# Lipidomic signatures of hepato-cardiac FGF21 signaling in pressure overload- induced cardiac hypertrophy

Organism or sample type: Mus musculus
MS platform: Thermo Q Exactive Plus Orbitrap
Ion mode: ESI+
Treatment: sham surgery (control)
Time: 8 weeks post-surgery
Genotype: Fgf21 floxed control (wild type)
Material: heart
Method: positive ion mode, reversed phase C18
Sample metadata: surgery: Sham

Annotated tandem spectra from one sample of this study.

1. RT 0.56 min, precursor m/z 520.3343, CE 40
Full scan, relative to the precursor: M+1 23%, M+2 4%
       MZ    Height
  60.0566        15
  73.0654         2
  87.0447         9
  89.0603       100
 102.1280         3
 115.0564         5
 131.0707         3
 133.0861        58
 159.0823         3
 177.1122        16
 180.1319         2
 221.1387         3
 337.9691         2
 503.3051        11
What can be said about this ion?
Tentative: undecaethylene glycol (C22H46O12, [M+NH4]+), C(COCCOCCOCCOCCOCCOCCOCCOCCO)OCCOCCO, or a close isomer. Compound class: Organooxygen compounds.
Peak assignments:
221.1387: C10H21O5+
177.1122: C8H17O4+
133.0861: C6H13O3+
131.0707: C6H11O3+
89.0603: C4H9O2+
87.0447: C4H7O2+
73.0654: C4H9O+

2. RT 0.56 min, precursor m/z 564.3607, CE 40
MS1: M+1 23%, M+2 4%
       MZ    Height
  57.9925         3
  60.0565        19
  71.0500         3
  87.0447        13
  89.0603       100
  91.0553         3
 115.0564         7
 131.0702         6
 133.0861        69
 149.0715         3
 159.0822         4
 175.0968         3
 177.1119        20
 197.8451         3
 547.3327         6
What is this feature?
Level 3: C24H50O13 | [M+NH4]+ | dodecaethylene glycol or isomer | OCCOCCOCCOCCOCCOCCOCCOCCOCCOCCOCCOCCO. Class: Organic oxygen compounds / Organooxygen compounds.
Peak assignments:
547.3327: C24H51O13+
175.0968: C8H15O4+
133.0861: C6H13O3+
131.0702: C6H11O3+
89.0603: C4H9O2+
87.0447: C4H7O2+

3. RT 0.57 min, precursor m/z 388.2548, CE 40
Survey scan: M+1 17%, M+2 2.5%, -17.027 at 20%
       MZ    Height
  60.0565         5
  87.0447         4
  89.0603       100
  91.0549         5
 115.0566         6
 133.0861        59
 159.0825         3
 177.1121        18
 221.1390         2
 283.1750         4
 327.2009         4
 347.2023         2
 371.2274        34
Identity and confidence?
Best structure, with high confidence: Octaethylene glycol, OCCOCCOCCOCCOCCOCCOCCOCCO (C16H34O9, [M+NH4]+). Likely class: Organooxygen compounds.
Candidates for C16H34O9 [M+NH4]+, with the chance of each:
0.90 Octaethylene glycol, OCCOCCOCCOCCOCCOCCOCCOCCO
0.10 other
Peak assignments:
177.1121: C8H17O4+ (*CCOCCOCCOCCO)
133.0861: C6H13O3+ (*CCOCCOCCO)
91.0549: C7H7+
89.0603: C4H9O2+ (*CCOCCO)
87.0447: C4H7O2+

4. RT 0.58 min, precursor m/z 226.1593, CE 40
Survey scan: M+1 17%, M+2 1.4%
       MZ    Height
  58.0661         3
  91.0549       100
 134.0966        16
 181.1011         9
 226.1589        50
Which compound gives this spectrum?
The ion is C16H20N+. Likely class: Benzene and substituted derivatives.
Peak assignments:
226.1589: C16H20N+ precursor
91.0549: C7H7+

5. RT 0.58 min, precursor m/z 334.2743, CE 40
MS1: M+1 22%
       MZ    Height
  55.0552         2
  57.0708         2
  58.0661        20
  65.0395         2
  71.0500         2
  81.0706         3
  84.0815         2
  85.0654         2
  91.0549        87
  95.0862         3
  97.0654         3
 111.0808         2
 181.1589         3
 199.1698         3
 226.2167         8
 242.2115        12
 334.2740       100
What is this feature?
Ion C21H36NO2+, likely [M]+ of C21H36NO2; structure open.
Candidates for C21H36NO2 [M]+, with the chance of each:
0.22 C[N+](C)(CCCCCCCCCCCC(=O)O)Cc1ccccc1 (in silico)
0.78 other
Peak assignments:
334.2740: C21H36NO2+ precursor
242.2115: C14H28NO2+
226.2167: C14H28NO+
91.0549: C7H7+
58.0661: C3H8N+

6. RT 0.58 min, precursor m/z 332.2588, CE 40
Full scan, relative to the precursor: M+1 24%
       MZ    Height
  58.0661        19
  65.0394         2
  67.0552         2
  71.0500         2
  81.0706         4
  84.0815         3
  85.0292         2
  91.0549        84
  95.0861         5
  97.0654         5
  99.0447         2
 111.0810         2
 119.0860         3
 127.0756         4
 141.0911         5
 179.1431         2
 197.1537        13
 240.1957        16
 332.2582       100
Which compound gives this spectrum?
The ion is C21H34NO2+. Likely class: Benzene and substituted derivatives.
Peak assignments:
332.2582: C21H34NO2+ precursor
197.1537: C12H21O2+
141.0911: C8H13O2+
127.0756: C7H11O2+
97.0654: C6H9O+
95.0861: C7H11+
91.0549: C7H7+
84.0815: C5H10N+
81.0706: C6H9+
58.0661: C3H8N+

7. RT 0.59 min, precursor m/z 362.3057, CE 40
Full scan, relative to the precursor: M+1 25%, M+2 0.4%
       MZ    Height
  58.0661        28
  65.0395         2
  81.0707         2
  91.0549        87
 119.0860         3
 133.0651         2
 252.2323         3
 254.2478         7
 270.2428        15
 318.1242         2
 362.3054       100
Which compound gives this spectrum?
The ion is C23H40NO2+. Likely class: Benzene and substituted derivatives.
Peak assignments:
362.3054: C23H40NO2+ precursor
270.2428: C16H32NO2+
91.0549: C7H7+
58.0661: C3H8N+

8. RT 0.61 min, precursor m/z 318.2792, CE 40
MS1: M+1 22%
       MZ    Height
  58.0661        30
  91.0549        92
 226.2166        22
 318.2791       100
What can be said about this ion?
Ion C21H36NO+, likely [M]+ of C21H36NO; structure open. Likely class: Benzene and substituted derivatives.
Candidates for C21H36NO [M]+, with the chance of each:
0.22 CC(=O)CCCCCCCCCC[N+](C)(C)Cc1ccccc1 (in silico)
0.78 other
Peak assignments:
318.2791: C21H36NO+ precursor
226.2166: C14H28NO+
91.0549: C7H7+
58.0661: C3H8N+

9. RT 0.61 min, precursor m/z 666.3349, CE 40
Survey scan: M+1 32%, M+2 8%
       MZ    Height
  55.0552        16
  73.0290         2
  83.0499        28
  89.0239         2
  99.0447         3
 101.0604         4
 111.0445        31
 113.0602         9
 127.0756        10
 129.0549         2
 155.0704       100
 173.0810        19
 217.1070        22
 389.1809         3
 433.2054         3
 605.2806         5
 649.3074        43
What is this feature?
Ion C30H52NO15+, likely [M+NH4]+ of C30H48O15; structure open. Likely class: Carboxylic acids and derivatives.
Candidates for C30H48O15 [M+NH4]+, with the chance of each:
0.21 O=C1CCCCC(=O)OCCOCCOC(=O)CCCCC(=O)OCCOCCOC(=O)CCCCC(=O)OCCOCCO1 (in silico)
0.79 other
Peak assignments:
649.3074: C30H49O15+
605.2806: C28H45O14+
173.0810: C8H13O4+
155.0704: C8H11O3+
127.0756: C7H11O2+
113.0602: C6H9O2+
111.0445: C6H7O2+
101.0604: C5H9O2+
83.0499: C5H7O+
55.0552: C4H7+

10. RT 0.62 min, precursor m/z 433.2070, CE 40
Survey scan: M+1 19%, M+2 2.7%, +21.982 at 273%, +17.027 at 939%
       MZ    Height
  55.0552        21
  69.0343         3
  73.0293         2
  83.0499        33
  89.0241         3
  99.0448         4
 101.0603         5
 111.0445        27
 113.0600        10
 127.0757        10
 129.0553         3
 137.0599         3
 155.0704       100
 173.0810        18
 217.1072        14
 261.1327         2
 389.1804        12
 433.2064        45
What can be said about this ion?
The ion is C20H33O10+. Likely class: Carboxylic acids and derivatives.
Peak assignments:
433.2064: C20H33O10+ precursor
217.1072: C10H17O5+
173.0810: C8H13O4+
155.0704: C8H11O3+
127.0757: C7H11O2+
113.0600: C6H9O2+
111.0445: C6H7O2+
101.0603: C5H9O2+
99.0448: C5H7O2+
83.0499: C5H7O+
55.0552: C4H7+

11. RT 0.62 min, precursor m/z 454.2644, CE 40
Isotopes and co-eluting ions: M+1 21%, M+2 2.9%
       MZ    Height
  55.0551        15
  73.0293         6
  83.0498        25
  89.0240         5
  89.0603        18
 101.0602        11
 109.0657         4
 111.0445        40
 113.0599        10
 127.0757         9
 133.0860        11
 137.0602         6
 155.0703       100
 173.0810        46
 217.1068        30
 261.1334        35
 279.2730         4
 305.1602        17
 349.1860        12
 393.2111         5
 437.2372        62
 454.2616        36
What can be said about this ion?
Ion C20H40NO10+, likely [M+NH4]+ of C20H36O10; structure open. Likely class: Carboxylic acids and derivatives.
Candidates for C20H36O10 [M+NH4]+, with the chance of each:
0.15 O=C1CCCCC(=O)OCCOCCOCCOCCOCCOCCOCCO1 (in silico)
0.85 other
Peak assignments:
349.1860: C16H29O8+
305.1602: C14H25O7+
261.1334: C12H21O6+
173.0810: C8H13O4+
155.0703: C8H11O3+
137.0602: C8H9O2+
133.0860: C6H13O3+
127.0757: C7H11O2+
113.0599: C6H9O2+
111.0445: C6H7O2+
109.0657: C7H9O+
101.0602: C5H9O2+
89.0603: C4H9O2+
89.0240: C3H5O3+
83.0498: C5H7O+
73.0293: C3H5O2+
55.0551: C4H7+

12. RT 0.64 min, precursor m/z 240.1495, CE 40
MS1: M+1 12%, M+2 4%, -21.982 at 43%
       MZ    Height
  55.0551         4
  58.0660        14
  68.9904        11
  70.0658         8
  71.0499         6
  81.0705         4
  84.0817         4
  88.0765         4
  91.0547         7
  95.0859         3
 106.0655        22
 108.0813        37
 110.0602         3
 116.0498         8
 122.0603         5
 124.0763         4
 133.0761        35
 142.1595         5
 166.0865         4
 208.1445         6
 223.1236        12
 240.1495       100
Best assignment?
Formula C15H17N3, ion [M+H]+. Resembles Ditolylguanidine (Cc1ccccc1NC(=N)Nc1ccccc1C) but not peak for peak; possibly an isomer. Class: Benzenoids / Benzene and substituted derivatives.
Peak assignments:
240.1495: C15H18N3+ precursor
223.1236: C15H15N2+
133.0761: C8H9N2+
116.0498: C8H6N+
108.0813: C7H10N+
106.0655: C7H8N+
91.0547: C7H7+
